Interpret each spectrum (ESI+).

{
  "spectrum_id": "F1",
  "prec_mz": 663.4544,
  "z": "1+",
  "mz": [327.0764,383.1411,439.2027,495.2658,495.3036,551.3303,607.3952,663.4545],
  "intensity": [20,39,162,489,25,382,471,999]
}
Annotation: [M+H]+ of Tris(2,4-di-tert-butylphenyl)phosphate (C42H63O4P); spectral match. CC(C)(C)c1ccc(OP(=O)(Oc2ccc(C(C)(C)C)cc2C(C)(C)C)Oc2ccc(C(C)(C)C)cc2C(C)(C)C)c(C(C)(C)C)c1. (Organic acids and derivatives > Organic phosphoric acids and derivatives). It comes off at 456 s.
Peak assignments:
  383.1411 C22H24O4P+
  439.2027 C26H32O4P+
  495.2658 C30H40O4P+
  551.3303 C34H48O4P+
  607.3952 C38H56O4P+ (loss of C4H8)
  663.4545 precursor

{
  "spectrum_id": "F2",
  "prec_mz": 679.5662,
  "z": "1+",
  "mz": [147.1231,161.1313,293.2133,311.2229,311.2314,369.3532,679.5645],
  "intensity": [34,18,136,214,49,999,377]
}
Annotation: Composition C45H75O4+; not identified further. Likely class: Steroids and steroid derivatives. Estimated probability 0.98. It comes off at 522 s.
Peak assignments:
  293.2133 C18H29O3+
  311.2229 C18H31O4+
  369.3532 C27H45+
  679.5645 precursor

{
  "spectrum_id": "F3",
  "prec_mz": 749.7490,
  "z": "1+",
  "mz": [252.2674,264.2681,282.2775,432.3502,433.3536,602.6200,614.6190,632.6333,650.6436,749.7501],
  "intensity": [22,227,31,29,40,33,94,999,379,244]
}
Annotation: [M+NH4]+ of Cer 48:2;O2, C48H93NO3. Estimated probability 0.91. It comes off at 533 s.
Peak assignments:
  264.2681 C18H34N+
  632.6333 C42H82NO2+
  650.6436 C42H84NO3+ (loss of C6H13N)
  749.7501 precursor

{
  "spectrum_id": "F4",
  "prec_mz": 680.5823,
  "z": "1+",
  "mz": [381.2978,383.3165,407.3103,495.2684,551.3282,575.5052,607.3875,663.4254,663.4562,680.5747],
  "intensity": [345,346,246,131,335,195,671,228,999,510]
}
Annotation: Level 3: TG 38:2 | C41H74O6 | [M+NH4]+. Sum composition; the individual chains are not resolved. It comes off at 508 s.
Peak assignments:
  383.3165 C23H43O4+
  575.5052 C37H67O4+

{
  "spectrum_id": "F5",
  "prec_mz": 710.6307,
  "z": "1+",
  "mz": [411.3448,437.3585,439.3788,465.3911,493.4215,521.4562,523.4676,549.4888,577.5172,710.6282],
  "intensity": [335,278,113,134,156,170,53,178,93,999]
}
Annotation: Lipid: TG 40:1 (C43H80O6, [M+NH4]+). Only the total of carbons and double bonds is known. It comes off at 550 s.
Peak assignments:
  439.3788 C27H51O4+
  521.4562 C33H61O4+
  549.4888 C35H65O4+
  577.5172 C37H69O4+
  710.6282 precursor

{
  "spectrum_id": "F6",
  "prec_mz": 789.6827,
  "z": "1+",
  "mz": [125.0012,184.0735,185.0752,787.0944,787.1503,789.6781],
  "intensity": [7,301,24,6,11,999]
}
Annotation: [M+H]+ of SM 40:0;O2, C45H93N2O6P (rule-based lipid annotation). It comes off at 480 s.
Peak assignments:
  184.0735 C5H15NO4P+
  789.6781 precursor

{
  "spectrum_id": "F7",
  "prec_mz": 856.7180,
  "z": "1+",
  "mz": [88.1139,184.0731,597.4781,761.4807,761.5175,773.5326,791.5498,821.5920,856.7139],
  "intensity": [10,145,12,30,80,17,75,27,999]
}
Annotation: [M+H]+ of PC O-42:2, C50H98NO7P (rule-based lipid annotation). It comes off at 546 s.
Peak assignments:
  184.0731 C5H15NO4P+
  856.7139 precursor

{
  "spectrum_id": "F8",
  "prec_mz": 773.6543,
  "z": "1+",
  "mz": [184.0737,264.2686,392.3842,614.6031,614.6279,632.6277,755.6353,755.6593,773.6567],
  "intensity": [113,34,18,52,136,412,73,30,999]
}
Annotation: Composition C44H90N2O6P+; not identified further. Likely class: Organic phosphoric acids and derivatives. Estimated probability 1.00. It comes off at 498 s.
Peak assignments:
  184.0737 C5H15NO4P+
  264.2686 C18H34N+
  614.6279 C42H80NO+
  773.6567 precursor

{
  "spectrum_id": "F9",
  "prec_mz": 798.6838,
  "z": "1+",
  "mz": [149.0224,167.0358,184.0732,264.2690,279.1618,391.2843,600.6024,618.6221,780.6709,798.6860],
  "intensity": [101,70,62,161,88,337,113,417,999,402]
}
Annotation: Likely formula C47H91NO8 ([M+H]+, ion C47H92NO8+). Estimated probability 0.98. It comes off at 488 s.
Peak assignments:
  264.2690 C18H34N+
  391.2843 C24H39O4+
  618.6221 C41H80NO2+
  780.6709 C47H90NO7+ (loss of H2O)
  798.6860 precursor

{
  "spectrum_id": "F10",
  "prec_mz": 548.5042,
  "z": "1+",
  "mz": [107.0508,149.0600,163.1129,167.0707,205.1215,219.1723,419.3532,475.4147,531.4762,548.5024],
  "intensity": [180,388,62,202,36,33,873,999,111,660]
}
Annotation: Composition C35H66NO3+; not identified further. Likely class: Fatty Acyls. Estimated probability 1.00. It comes off at 489 s.
Peak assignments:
  149.0600 C9H9O2+
  163.1129 C11H15O+
  167.0707 C9H11O3+
  419.3532 C27H47O3+
  475.4147 C31H55O3+ (loss of C4H11N)
  531.4762 C35H63O3+ (loss of NH3)
  548.5024 precursor

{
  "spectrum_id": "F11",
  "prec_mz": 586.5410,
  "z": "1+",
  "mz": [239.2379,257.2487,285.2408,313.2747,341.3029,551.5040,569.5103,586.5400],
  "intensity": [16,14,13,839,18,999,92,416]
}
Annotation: Head-group and chain ions give diacylglycerol: DG 16:0_16:0, C35H68O5, [M+NH4]+. It comes off at 471 s.
Peak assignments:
  313.2747 C19H37O3+
  551.5040 C35H67O4+ (loss of H2O + NH3)
  586.5400 precursor

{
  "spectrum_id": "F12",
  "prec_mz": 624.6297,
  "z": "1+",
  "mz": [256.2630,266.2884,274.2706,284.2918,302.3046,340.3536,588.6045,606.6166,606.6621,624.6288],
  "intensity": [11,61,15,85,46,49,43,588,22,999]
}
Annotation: [M+H]+ of Cer 40:0;O2, C40H81NO3; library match, given at the level the spectrum supports. Belongs to ceramide. It comes off at 517 s.
Peak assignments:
  256.2630 C16H34NO+
  302.3046 C18H40NO2+
  606.6166 C40H80NO2+ (loss of H2O)
  624.6288 precursor

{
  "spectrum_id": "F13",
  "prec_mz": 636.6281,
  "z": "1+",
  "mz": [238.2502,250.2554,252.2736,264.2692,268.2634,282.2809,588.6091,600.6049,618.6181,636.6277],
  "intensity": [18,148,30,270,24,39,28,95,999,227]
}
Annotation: Composition C41H82NO3+; not identified further. Likely class: Sphingolipids. Estimated probability 1.00. It comes off at 522 s.
Peak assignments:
  264.2692 C18H34N+
  618.6181 C41H80NO2+ (loss of H2O)
  636.6277 precursor

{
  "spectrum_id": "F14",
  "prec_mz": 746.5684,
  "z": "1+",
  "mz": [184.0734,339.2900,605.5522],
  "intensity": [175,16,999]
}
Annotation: Composition C41H81NO8P+; not identified further. Likely class: Glycerophospholipids. Estimated probability 1.00. It comes off at 446 s.
Peak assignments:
  184.0734 C5H15NO4P+
  605.5522 C39H73O4+

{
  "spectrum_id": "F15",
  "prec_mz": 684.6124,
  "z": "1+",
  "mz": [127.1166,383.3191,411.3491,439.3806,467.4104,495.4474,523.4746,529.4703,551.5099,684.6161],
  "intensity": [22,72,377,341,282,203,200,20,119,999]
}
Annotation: Composition C41H82NO6+; not identified further. Likely class: Glycerolipids. Estimated probability 1.00. It comes off at 547 s.
Peak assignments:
  411.3491 C25H47O4+
  439.3806 C27H51O4+
  467.4104 C29H55O4+
  523.4746 C33H63O4+
  551.5099 C38H65NO+•
  684.6161 precursor

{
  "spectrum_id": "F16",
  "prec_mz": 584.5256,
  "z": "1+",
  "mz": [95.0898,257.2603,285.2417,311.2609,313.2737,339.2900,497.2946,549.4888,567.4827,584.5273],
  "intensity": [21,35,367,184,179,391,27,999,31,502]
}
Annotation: diacylglycerol; DG 32:1; C35H66O5; [M+NH4]+. It comes off at 443 s.
Peak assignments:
  285.2417 C17H33O3+
  311.2609 C22H33N+•
  313.2737 C19H37O3+
  339.2900 C21H39O3+
  549.4888 C35H65O4+ (loss of H2O + NH3)
  584.5273 precursor

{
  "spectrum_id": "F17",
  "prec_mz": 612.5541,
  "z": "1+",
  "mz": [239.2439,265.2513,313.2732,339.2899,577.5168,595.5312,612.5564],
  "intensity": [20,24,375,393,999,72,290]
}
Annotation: Level 3: DG 16:0_18:1 | C37H70O5 | [M+NH4]+. It comes off at 474 s.
Peak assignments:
  313.2732 C19H37O3+
  339.2899 C21H39O3+
  577.5168 C37H69O4+ (loss of H2O + NH3)
  595.5312 C37H71O5+ (loss of NH3)
  612.5564 precursor

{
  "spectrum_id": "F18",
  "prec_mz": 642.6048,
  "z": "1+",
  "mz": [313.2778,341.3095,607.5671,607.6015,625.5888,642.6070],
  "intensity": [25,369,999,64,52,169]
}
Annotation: Composition C39H80NO5+; not identified further. Likely class: Glycerolipids. Estimated probability 1.00. It comes off at 530 s.
Peak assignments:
  341.3095 C24H39N+•
  607.5671 C39H75O4+ (loss of H2O + NH3)
  642.6070 precursor

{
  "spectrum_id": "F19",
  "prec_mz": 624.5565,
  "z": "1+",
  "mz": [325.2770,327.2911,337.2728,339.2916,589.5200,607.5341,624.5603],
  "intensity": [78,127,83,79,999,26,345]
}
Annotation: Tentative composition C38H74NO5+. It comes off at 470 s.
Peak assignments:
  327.2911 C20H39O3+
  337.2728 C21H37O3+
  339.2916 C21H39O3+
  589.5200 C38H69O4+ (loss of H2O + NH3)
  624.5603 precursor

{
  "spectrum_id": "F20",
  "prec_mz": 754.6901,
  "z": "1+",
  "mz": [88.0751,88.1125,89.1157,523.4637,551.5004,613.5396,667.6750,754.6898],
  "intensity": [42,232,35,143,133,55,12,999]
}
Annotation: Composition C46H92NO6+; not identified further. Likely class: Glycerolipids. Estimated probability 0.98. It comes off at 548 s.
Peak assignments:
  613.5396 C37H73O6+
  754.6898 precursor

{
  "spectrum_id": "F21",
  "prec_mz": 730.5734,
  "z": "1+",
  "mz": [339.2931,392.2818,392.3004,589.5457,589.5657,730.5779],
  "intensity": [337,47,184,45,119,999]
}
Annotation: Composition C41H81NO7P+; not identified further. Likely class: Glycerophospholipids. Estimated probability 1.00. It comes off at 464 s.
Peak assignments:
  339.2931 C24H37N+•
  392.2818 C23H38NO4+
  589.5657 C36H78O3P+
  730.5779 precursor

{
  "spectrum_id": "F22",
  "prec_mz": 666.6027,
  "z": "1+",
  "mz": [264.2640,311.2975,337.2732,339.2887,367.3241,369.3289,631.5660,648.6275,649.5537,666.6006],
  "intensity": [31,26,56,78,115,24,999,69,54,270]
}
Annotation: Likely formula C41H76O5 ([M+NH4]+, ion C41H80NO5+). Likely class: Glycerolipids. Estimated probability 0.96. It comes off at 512 s.
Peak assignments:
  337.2732 C21H37O3+
  339.2887 C21H39O3+
  631.5660 C41H75O4+ (loss of H2O + NH3)
  666.6006 precursor

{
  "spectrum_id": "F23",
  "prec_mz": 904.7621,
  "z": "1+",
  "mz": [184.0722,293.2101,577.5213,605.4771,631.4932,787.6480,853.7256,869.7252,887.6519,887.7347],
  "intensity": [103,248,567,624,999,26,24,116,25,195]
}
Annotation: Tentative: TG 52:4;O2 (C55H98O8, [M+NH4]+). (triacylglycerol). It comes off at 538 s.
Peak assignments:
  184.0722 C9H12O4+•
  293.2101 C18H29O3+
  577.5213 C37H69O4+
  605.4771 C37H65O6+
  631.4932 C39H67O6+
  887.7347 C55H99O8+ (loss of NH3)

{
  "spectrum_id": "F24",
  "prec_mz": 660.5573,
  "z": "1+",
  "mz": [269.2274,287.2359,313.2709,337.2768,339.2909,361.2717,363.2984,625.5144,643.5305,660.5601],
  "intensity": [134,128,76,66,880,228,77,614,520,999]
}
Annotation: Likely formula C41H70O5 ([M+NH4]+, ion C41H74NO5+). Likely class: Glycerolipids. Estimated probability 0.99. It comes off at 456 s.
Peak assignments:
  269.2274 C20H29+
  287.2359 C20H31O+
  339.2909 C21H39O3+
  643.5305 C41H71O5+ (loss of NH3)
  660.5601 precursor

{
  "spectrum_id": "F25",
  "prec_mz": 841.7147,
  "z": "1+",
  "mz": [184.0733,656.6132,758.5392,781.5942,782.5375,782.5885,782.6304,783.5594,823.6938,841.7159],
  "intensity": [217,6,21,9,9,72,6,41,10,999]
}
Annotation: Lipid: SM 44:2;O2 (C49H97N2O6P, [M+H]+). It comes off at 493 s.
Peak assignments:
  184.0733 C5H15NO4P+
  841.7159 precursor

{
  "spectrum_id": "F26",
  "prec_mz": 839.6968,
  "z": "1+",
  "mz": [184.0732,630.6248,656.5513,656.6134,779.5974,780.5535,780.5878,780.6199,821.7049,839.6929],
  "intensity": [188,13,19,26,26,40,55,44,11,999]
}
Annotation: sphingomyelin; SM 44:3;O2; C49H95N2O6P; [M+H]+. It comes off at 475 s.
Peak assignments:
  184.0732 C5H15NO4P+
  839.6929 precursor

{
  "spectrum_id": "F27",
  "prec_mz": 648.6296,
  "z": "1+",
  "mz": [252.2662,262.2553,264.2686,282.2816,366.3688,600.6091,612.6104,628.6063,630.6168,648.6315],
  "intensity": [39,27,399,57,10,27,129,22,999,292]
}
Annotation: Fragments are those of a ceramide. Mass fits Cer 18:1;O2/24:1, C42H81NO3, as [M+H]+. It comes off at 507 s.
Peak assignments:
  264.2686 C18H34N+
  612.6104 C42H78NO+ (loss of 2 H2O)
  630.6168 C42H80NO2+ (loss of H2O)
  648.6315 precursor

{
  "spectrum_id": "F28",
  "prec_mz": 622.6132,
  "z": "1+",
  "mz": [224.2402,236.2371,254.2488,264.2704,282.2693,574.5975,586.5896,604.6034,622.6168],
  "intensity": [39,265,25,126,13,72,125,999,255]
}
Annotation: Composition C40H80NO3+; not identified further. Likely class: Sphingolipids. Estimated probability 1.00. It comes off at 509 s.
Peak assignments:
  236.2371 C16H30N+
  264.2704 C18H34N+
  586.5896 C40H76NO+ (loss of 2 H2O)
  604.6034 C40H78NO2+ (loss of H2O)
  622.6168 precursor

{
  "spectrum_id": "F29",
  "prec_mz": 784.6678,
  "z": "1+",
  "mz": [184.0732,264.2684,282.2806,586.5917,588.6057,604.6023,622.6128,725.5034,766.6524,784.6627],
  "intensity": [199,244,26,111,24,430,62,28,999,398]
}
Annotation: Likely formula C46H89NO8 ([M+H]+, ion C46H90NO8+). Likely class: Sphingolipids. Estimated probability 1.00. It comes off at 472 s.
Peak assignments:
  184.0732 C9H12O4+•
  264.2684 C18H34N+
  586.5917 C40H76NO+
  604.6023 C40H78NO2+
  622.6128 C40H80NO3+
  766.6524 C46H88NO7+ (loss of H2O)
  784.6627 precursor

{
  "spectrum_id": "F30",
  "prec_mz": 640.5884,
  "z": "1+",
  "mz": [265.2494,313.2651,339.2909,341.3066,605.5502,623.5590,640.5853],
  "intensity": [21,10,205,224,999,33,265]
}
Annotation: Level 3: DG 18:0_18:1 | C39H74O5 | [M+NH4]+. It comes off at 507 s.
Peak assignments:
  339.2909 C21H39O3+
  341.3066 C21H41O3+
  605.5502 C39H73O4+ (loss of H2O + NH3)
  640.5853 precursor

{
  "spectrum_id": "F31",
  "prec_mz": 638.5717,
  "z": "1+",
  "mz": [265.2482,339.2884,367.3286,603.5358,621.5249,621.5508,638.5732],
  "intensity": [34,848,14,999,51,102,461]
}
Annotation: Lipid: DG 18:1_18:1 (C39H72O5, [M+NH4]+). It comes off at 479 s.
Peak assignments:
  339.2884 C21H39O3+
  603.5358 C39H71O4+ (loss of H2O + NH3)
  638.5732 precursor

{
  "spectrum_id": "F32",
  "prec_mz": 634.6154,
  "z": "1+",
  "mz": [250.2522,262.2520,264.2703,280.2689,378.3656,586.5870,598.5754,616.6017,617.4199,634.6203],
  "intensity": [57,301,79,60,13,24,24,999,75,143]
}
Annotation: Likely formula C41H79NO3 ([M+H]+, ion C41H80NO3+). Estimated probability 0.99. It comes off at 496 s.
Peak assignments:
  250.2522 C17H32N+
  262.2520 C18H32N+
  264.2703 C18H34N+
  616.6017 C41H78NO2+ (loss of H2O)
  634.6203 precursor

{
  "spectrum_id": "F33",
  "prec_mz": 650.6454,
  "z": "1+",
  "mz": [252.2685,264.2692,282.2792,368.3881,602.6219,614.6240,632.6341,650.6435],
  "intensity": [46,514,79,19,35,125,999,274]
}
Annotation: Head-group and chain ions give ceramide: Cer 18:1;O2/24:0, C42H83NO3, [M+H]+. Double-bond positions are not determined. It comes off at 532 s.
Peak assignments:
  252.2685 C17H34N+
  264.2692 C18H34N+
  282.2792 C18H36NO+
  614.6240 C42H80NO+ (loss of 2 H2O)
  632.6341 C42H82NO2+ (loss of H2O)
  650.6435 precursor

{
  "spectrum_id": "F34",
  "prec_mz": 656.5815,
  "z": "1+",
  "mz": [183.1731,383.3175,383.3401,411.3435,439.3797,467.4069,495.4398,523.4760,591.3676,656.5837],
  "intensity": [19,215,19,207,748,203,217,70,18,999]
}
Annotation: triacylglycerol; TG 36:0; C39H74O6; [M+NH4]+. Sum composition; the individual chains are not resolved. It comes off at 522 s.
Peak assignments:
  383.3175 C23H43O4+
  439.3797 C27H51O4+
  495.4398 C31H59O4+
  656.5837 precursor

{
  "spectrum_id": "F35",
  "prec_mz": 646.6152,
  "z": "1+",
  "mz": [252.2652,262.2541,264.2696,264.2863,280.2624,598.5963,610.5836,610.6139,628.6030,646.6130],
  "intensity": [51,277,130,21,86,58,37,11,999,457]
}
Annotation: Likely formula C42H79NO3 ([M+H]+, ion C42H80NO3+). Likely class: Sphingolipids. Estimated probability 0.99. It comes off at 487 s.
Peak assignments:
  262.2541 C18H32N+
  264.2696 C18H34N+
  280.2624 C18H34NO+
  598.5963 C41H76NO+ (loss of CH4O2)
  628.6030 C42H78NO2+ (loss of H2O)
  646.6130 precursor

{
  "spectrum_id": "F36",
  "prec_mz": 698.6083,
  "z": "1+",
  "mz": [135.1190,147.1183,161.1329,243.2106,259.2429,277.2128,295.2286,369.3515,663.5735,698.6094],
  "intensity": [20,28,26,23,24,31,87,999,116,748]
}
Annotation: Likely formula C45H76O4 ([M+NH4]+, ion C45H80NO4+). Likely class: Steroids and steroid derivatives. Estimated probability 0.99. It comes off at 512 s.
Peak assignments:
  295.2286 C18H31O3+
  369.3515 C27H45+
  663.5735 C45H75O3+ (loss of H2O + NH3)
  698.6094 precursor

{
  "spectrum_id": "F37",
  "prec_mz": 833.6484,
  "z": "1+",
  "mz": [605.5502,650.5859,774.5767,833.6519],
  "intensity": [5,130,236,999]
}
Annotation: [M+Na]+ of SM 42:3;O2, C47H91N2O6P. Estimated probability 1.00. It comes off at 441 s.
Peak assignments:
  774.5767 C44H82NNaO6P+ (loss of C3H9N)
  833.6519 precursor

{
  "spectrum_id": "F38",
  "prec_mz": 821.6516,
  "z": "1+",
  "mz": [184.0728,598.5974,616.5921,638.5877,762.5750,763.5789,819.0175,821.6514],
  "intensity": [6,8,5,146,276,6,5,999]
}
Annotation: Likely formula C46H91N2O6P ([M+Na]+, ion C46H91N2NaO6P+). Likely class: Sphingolipids. Estimated probability 0.99. It comes off at 454 s.
Peak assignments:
  762.5750 C43H82NNaO6P+ (loss of C3H9N)
  821.6514 precursor

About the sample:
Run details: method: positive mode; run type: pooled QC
Study: Metabolomics Workbench ST000671 - GNPS - LCR/HCR rat mitochondrial study
Tags: Metabolomics Workbench, ST000671, MS analysis
